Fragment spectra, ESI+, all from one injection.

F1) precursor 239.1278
163.075 100 <C10H11O2+ (loss of C3H8O2)>
105.034 99 <C7H5O+ (loss of C6H14O3)>
59.050 71 <C3H7O+ (loss of C10H12O3)>
95.050 23 <C6H7O+ (loss of C7H12O3)>
57.070 20 <C4H9+ (loss of C9H10O4)>
71.086 17 <C5H11+ (loss of C8H8O4)>
95.086 14 <C7H11+ (loss of C6H8O4)>
81.070 10 <C6H9+ (loss of C7H10O4)>
53.039 10 <C4H5+ (loss of C9H14O4)>
83.086 8 <C6H11+ (loss of C7H8O4)>
85.102 8 <C6H13+ (loss of C7H6O4)>
67.055 8 <C5H7+ (loss of C8H12O4)>
109.102 8 <C8H13+ (loss of C5H6O4)>
164.985 7
117.091 6 <C6H13O2+ (loss of C7H6O2)>
55.055 6 <C4H7+ (loss of C9H12O4)>
69.070 4 <C5H9+ (loss of C8H10O4)>
123.081 4 <C8H11O+ (loss of C5H8O3)>
79.055 4 <C6H7+ (loss of C7H12O4)>
51.024 4
57.034 4
91.055 3
77.039 3
-> Likely formula C13H18O4 ([M+H]+, ion C13H19O4+). Class: Benzene and substituted derivatives. tR 0.4 min. CE 57.

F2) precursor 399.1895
399.189 100 <C20H28N2NaO5+ precursor>
302.137 22 <C15H21NNaO4+ (loss of C5H7NO)>
91.055 11 <C7H7+>
117.070 6 <C9H9+>
256.130 4 <C13H20O5+•>
138.053 2 <C5H9NNaO2+>
130.086 2 <C6H12NO2+>
390.951 2
234.149 1 <C14H20NO2+ (loss of C6H8NNaO3)>
70.066 1
372.942 1
134.096 1 <C9H12N+>
309.158 1
226.890 1
72.938 1
-> Formula C20H28N2O5, ion [M+Na]+. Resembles Enalapril (CCOC(=O)C(CCc1ccccc1)NC(C)C(=O)N1CCCC1C(=O)O) but not peak for peak; possibly an isomer. Class: Organic acids and derivatives > Carboxylic acids and derivatives. tR 0.6 min. CE 57.

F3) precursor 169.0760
169.076 100 <C11H9N2+ precursor>
115.055 21 <C9H7+ (loss of C2H2N2)>
151.086 3
142.065 2 <C10H8N+ (loss of HCN)>
70.066 2
121.076 1
-> Level 2: Norharman | C11H8N2 | [M+H]+ | c1ccc2c(c1)[nH]c1cnccc12 A positional isomer or stereoisomer could give the same spectrum. (Indoles and derivatives). tR 0.8 min. CE 57.

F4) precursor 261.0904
167.082 100 <C8H11N2O2+ (loss of C2H6O2S)>
195.076 63 <C9H11N2O3+ (loss of CH6OS)>
84.045 50 <C4H6NO+ (loss of C6H11NO3S)>
56.050 36 <C3H6N+>
213.087 32 <C9H13N2O4+ (loss of CH4S)>
61.011 26 <C2H5S+>
215.085 20 <C9H15N2O2S+ (loss of CH2O2)>
243.080 16 <C10H15N2O3S+ (loss of H2O)>
261.090 13 <C10H17N2O4S+ precursor>
122.060 12 <C7H8NO+ (loss of C3H9NO3S)>
111.056 11 <C5H7N2O+ (loss of C5H10O3S)>
104.053 10 <C4H10NS+ (loss of C6H7NO4)>
139.051 8 <C6H7N2O2+ (loss of C4H10O2S)>
197.128 7 <C10H17N2O2+ (loss of O2S)>
94.065 6 <C6H8N+ (loss of C4H9NO4S)>
102.055 5 <C4H8NO2+ (loss of C6H9NO2S)>
96.045 4
195.056 4
72.081 4
124.076 3
86.097 3
120.080 3
139.087 3
-> Likely formula C10H16N2O4S ([M+H]+, ion C10H17N2O4S+). tR 1.1 min. CE 57.
Possible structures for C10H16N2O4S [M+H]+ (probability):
- CSCCC1NC(=O)C(CCC(=O)O)NC1=O (in silico) 17%
- other 83%

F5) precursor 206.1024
100.076 100 <C5H10NO+ (loss of C3H6O4)>
160.097 50 <C7H14NO3+ (loss of CH2O2)>
146.081 41 <C6H12NO3+ (loss of C2H4O2)>
82.066 23 <C5H8N+ (loss of C3H8O5)>
206.102 21 <C8H16NO5+ precursor>
56.050 18 <C3H6N+ (loss of C5H10O5)>
102.055 18 <C4H8NO2+ (loss of C4H8O3)>
188.092 11 <C8H14NO4+ (loss of H2O)>
142.086 7 <C7H12NO2+ (loss of CH2O2 + H2O)>
72.081 6 <C4H10N+ (loss of C4H6O5)>
178.061 6
128.071 6 <C6H10NO2+ (loss of C2H6O3)>
114.092 6 <C6H12NO+ (loss of C2H4O4)>
84.081 3
170.081 3
-> Likely formula C8H15NO5 ([M+H]+, ion C8H16NO5+). Class: Carboxylic acids and derivatives. tR 1.3 min. CE 57.
Possible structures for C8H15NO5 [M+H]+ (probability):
- COC(=O)C(C)NC(C(=O)O)C(C)O (in silico) 7%
- CC(CC(=O)O)NC(C(=O)O)C(C)O (in silico) 3%
- other 90%

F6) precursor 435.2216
435.221 100 <C19H32N4NaO6+ precursor>
336.153 20 <C14H23N3NaO5+ (loss of C5H9NO)>
239.100 10 <C6H15N4O6+ (loss of C13H17Na)>
292.036 3
263.244 2
-> Likely formula C19H32N4O6 ([M+Na]+, ion C19H32N4NaO6+). Class: Polypeptides. Another ion of the same compound would help confirm this. tR 1.4 min. CE 57.

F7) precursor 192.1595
192.159 100 <C9H22NO3+ precursor>
174.149 55 <C9H20NO2+ (loss of H2O)>
98.097 41 <C6H12N+ (loss of C3H10O3)>
156.138 19 <C9H18NO+ (loss of 2 H2O)>
59.050 16 <C3H7O+ (loss of C6H15NO2)>
116.107 10 <C6H14NO+ (loss of C3H8O2)>
70.066 7 <C4H8N+ (loss of C5H14O3)>
56.050 5 <C3H6N+ (loss of C6H16O3)>
95.060 5
114.091 4 <C6H12NO+ (loss of C3H10O2)>
146.097 4
79.055 4 <C6H7+ (loss of C3H15NO3)>
81.070 4 <C6H9+ (loss of C3H13NO3)>
68.050 3 <C4H6N+ (loss of C5H16O3)>
55.055 3 <C4H7+ (loss of C5H15NO3)>
58.066 3 <C3H8N+ (loss of C6H14O3)>
96.081 2 <C6H10N+ (loss of C3H12O3)>
138.128 2 <C9H16N+ (loss of 3 H2O)>
80.050 2
86.060 2
69.070 2 <C5H9+ (loss of C4H13NO3)>
91.054 2
-> Formula C9H21NO3, ion [M+H]+. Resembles Triisopropanolamine (CC(O)CN(CC(C)O)CC(C)O) but not peak for peak; possibly an isomer. tR 1.7 min. CE 57.

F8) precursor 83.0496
83.050 100 <C5H7O+ precursor>
55.055 37 <C4H7+ (loss of CO)>
53.039 3 <C4H5+ (loss of CH2O)>
55.019 1
-> Ion formula C5H7O+; adduct and structure open. tR 2.1 min. CE 57.

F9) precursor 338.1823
338.182 100 <C15H24N5O4+ precursor>
195.113 56 <C10H15N2O2+ (loss of C5H9N3O2)>
70.066 49 <C4H8N+>
98.060 19 <C5H8NO+>
125.071 16 <C6H9N2O+>
167.118 15 <C9H15N2O+ (loss of C6H9N3O3)>
210.087 5 <C9H12N3O3+ (loss of C6H12N2O)>
56.050 5 <C3H6N+>
74.061 5 <C3H8NO+>
95.061 3 <C5H7N2+>
321.155 3
80.050 3 <C5H6N+>
320.172 2 <C15H22N5O3+ (loss of H2O)>
97.076 2
52.076 2
55.055 2
-> Ion formula probably C15H24N5O4+. tR 2.2 min. CE 57.

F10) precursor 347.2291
84.081 100 <C5H10N+>
347.229 64 <C15H31N4O5+ precursor>
129.102 45 <C6H13N2O+>
56.050 13 <C3H6N+>
86.097 12 <C5H12N+>
147.113 9 <C6H15N2O2+>
72.081 8 <C4H10N+>
70.066 7 <C4H8N+>
173.129 6 <C8H17N2O2+ (loss of C7H14N2O3)>
130.086 5 <C6H12NO2+>
84.045 4 <C4H6NO+>
60.045 3
74.060 3
55.055 3
216.134 3
-> Likely formula C15H30N4O5 ([M+H]+, ion C15H31N4O5+). Class: Polypeptides. tR 2.9 min. CE 57.
Possible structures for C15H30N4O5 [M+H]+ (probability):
- threonylvalyllysine, CC(C)C(NC(=O)C(N)C(C)O)C(=O)NC(CCCCN)C(=O)O 49%
- other 51%

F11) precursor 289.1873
84.081 100 <C5H10N+>
289.187 77 <C12H25N4O4+ precursor>
129.102 46 <C6H13N2O+ (loss of C6H12N2O3)>
147.113 29 <C6H15N2O2+ (loss of C6H10N2O2)>
130.086 17 <C6H12NO2+ (loss of C6H13N3O2)>
115.087 10 <C5H11N2O+ (loss of C7H14N2O3)>
218.151 9 <C9H20N3O3+ (loss of C3H5NO)>
56.050 9 <C3H6N+>
200.139 7
70.066 6 <C4H8N+>
143.081 3
-> Likely formula C12H24N4O4 ([M+H]+, ion C12H25N4O4+). tR 3.0 min. CE 57.
Possible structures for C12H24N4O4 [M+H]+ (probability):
- alanylalanyllysine, CC(N)C(=O)NC(C)C(=O)NC(CCCCN)C(=O)O 42%
- other 58%

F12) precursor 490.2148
70.066 100 <C4H8N+>
203.103 67 <C8H15N2O4+>
84.081 20 <C5H10N+>
74.061 11 <C3H8NO+>
274.140 11 <C11H20N3O5+>
56.050 8 <C3H6N+>
129.102 7 <C6H13N2O+>
217.082 7 <C8H13N2O5+>
84.045 6 <C4H6NO+>
288.119 6
86.097 5 <C5H12N+>
171.077 5 <C7H11N2O3+>
72.081 5 <C4H10N+>
129.066 4
189.087 3
110.071 3
141.103 3
-> Likely formula C19H31N5O10 ([M+H]+, ion C19H32N5O10+). Class: Polypeptides. tR 3.0 min. CE 57.

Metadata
Mass spectrometer: Thermo Q Exactive HF hybrid Orbitrap
Preparation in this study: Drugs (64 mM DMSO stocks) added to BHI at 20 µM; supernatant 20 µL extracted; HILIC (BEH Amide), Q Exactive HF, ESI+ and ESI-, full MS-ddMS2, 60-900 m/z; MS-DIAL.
Material: bacterial growth medium
Run type: medium control
Medium: Brain Heart Infusion
Dose: 20 µM
Treatment: Enalaprilmaleate
Dataset: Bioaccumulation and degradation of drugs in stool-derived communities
